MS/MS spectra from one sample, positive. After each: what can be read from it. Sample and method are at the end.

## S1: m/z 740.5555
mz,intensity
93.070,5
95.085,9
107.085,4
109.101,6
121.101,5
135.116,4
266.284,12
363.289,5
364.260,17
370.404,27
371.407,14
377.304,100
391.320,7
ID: Main product ions: 377.304 C24H41O3+, 370.404 C24H52NO+. Ion formula C42H79NO7P+; adduct and structure open. Observed at 58.7 min.

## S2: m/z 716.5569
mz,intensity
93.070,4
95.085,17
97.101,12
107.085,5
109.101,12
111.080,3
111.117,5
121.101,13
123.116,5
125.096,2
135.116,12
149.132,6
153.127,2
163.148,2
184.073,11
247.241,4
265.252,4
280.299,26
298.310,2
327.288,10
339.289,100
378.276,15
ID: Fragments: 339.289 C21H39O3+, 280.299 C19H38N+, 95.085 C7H11+. Likely formula C40H78NO7P ([M+H]+, ion C40H79NO7P+). Likely class: Glycerophospholipids. Observed at 59.3 min.

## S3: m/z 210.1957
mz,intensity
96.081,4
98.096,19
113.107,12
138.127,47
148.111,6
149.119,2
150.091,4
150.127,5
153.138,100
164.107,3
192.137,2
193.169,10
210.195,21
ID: Fragment formulas: 153.138 C9H17N2+, 138.127 C9H16N+, 113.107 C6H13N2+, 98.096 C6H12N+. Likely formula C12H23N3 ([M+H]+, ion C12H24N3+). Observed at 60.5 min.

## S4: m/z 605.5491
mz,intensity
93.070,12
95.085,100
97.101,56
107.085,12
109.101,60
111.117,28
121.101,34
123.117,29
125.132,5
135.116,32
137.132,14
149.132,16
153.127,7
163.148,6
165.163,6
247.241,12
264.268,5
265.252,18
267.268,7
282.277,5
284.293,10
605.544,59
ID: Fragment formulas: 109.101 C8H13+, 95.085 C7H11+. Likely formula C39H74O5 ([M+H-H2O]+, ion C39H73O4+). Observed at 60.5 min.

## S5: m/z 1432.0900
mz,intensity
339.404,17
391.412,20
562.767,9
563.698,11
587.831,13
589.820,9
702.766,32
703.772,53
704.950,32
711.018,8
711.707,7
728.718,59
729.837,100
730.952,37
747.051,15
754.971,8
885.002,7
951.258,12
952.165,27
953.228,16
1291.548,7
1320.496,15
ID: Not annotated. Observed at 58.4 min.

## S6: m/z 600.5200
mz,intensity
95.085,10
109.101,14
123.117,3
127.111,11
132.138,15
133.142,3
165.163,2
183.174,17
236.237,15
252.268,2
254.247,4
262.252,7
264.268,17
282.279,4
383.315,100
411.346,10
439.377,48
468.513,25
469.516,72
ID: Ion formula C35H70NO6+; adduct and structure open. Likely class: Glycerolipids. Observed at 60.5 min.

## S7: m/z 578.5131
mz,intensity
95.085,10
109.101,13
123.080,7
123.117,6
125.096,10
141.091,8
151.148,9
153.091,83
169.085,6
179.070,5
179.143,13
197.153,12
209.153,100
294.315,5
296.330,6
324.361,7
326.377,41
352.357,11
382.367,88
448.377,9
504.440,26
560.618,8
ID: Peaks explained: 504.440 C32H58NO3+, 382.367 C24H48NO2+, 326.377 C22H48N+, 209.153 C13H21O2+, 179.143 C12H19O+, 153.091 C9H13O2+. Ion formula C36H68NO4+; adduct and structure open. Observed at 60.5 min.

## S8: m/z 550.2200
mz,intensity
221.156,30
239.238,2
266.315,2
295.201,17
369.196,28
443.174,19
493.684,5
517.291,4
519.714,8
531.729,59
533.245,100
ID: Not annotated. Observed at 59.5 min.

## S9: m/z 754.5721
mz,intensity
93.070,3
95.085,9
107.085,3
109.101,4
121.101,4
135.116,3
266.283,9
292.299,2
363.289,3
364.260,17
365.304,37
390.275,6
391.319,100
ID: Ion formula C43H81NO7P+; adduct and structure open. Observed at 60.0 min.

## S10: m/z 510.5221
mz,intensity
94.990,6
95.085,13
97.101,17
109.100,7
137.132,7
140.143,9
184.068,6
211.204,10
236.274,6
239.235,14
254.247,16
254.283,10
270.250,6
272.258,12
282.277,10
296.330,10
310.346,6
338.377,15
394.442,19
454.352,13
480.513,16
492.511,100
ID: Ion formula C33H68NO2+; adduct and structure open. Observed at 60.0 min.
Candidates for C33H67NO2 [M+H]+, with the chance of each: 33-aminotritriacontanoic acid, NCCCCCCCCCCCCCCCCCCCCCCCCCCCCCCCCC(=O)O 0.10 | other 0.90

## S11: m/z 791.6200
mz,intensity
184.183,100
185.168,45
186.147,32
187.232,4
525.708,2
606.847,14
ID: No confident match or formula. Observed at 59.3 min.

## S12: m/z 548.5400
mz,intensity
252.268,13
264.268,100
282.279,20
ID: [M+H-H2O]+ of Cer 18:1;O2/18:0, C36H71NO3 (rule-based lipid annotation). Observed at 59.6 min.

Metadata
Species: Homo sapiens
Instrument: LTQ Orbitrap Velos
Study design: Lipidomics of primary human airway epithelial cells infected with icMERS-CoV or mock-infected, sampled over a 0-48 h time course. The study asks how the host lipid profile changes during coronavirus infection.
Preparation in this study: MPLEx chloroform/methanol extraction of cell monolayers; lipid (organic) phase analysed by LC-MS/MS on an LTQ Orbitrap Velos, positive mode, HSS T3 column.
Treatment: mock infection
Time: 0 h
Method: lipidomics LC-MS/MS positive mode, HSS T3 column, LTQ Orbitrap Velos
Material: primary human airway epithelial cells
Dataset: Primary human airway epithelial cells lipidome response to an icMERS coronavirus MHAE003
